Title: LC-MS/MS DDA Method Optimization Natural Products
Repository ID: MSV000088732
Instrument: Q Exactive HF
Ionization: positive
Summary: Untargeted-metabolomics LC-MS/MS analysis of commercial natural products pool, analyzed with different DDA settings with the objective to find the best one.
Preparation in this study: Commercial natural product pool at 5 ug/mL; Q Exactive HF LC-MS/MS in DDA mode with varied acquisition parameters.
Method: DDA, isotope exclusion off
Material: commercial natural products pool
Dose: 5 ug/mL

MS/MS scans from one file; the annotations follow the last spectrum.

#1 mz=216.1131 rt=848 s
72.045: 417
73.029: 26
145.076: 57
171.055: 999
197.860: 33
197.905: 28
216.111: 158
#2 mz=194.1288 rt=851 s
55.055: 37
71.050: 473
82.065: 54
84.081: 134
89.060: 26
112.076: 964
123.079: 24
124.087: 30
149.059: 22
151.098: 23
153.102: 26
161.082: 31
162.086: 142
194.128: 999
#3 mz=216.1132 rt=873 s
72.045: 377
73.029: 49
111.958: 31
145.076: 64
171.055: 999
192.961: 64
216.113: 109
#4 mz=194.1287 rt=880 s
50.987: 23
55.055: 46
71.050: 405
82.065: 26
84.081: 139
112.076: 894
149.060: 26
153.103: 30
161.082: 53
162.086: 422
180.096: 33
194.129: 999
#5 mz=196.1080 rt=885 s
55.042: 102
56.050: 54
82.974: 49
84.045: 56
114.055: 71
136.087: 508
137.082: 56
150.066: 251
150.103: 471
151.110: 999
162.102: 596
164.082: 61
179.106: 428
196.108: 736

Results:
1 (216.1131): Likely formula C12H13N3O ([M+H]+, ion C12H14N3O+).
Assigned peaks: 72.045 = C3H6NO+; 145.076 = C9H9N2+ (loss of C3H5NO); 171.055 = C10H7N2O+ (loss of C2H7N); 216.111 = C12H14N3O+ precursor
2 (194.1288): Ion formula C10H16N3O+; adduct and structure open.
Assigned peaks: 71.050 = C4H7O+; 82.065 = C5H8N+; 84.081 = C5H10N+; 112.076 = C6H10NO+ (loss of C4H6N2); 194.128 = C10H16N3O+ precursor
3 (216.1132): Likely formula C12H13N3O ([M+H]+, ion C12H14N3O+).
Assigned peaks: 72.045 = C3H6NO+; 145.076 = C9H9N2+ (loss of C3H5NO); 171.055 = C10H7N2O+ (loss of C2H7N); 216.113 = C12H14N3O+ precursor
4 (194.1287): Ion formula C10H16N3O+; adduct and structure open.
Assigned peaks: 55.055 = C4H7+; 71.050 = C4H7O+; 84.081 = C5H10N+; 112.076 = C6H10NO+ (loss of C4H6N2); 194.129 = C10H16N3O+ precursor
5 (196.1080): Ion formula C9H14N3O2+; adduct and structure open.
Assigned peaks: 56.050 = C3H6N+; 84.045 = C4H6NO+; 114.055 = C5H8NO2+ (loss of C4H6N2); 136.087 = C7H10N3+ (loss of C2H4O2); 150.066 = C7H8N3O+ (loss of C2H6O); 150.103 = C8H12N3+ (loss of CH2O2); 151.110 = C8H13N3+•; 164.082 = C8H10N3O+ (loss of CH4O); 179.106 = C9H13N3O+•; 196.108 = C9H14N3O2+ precursor
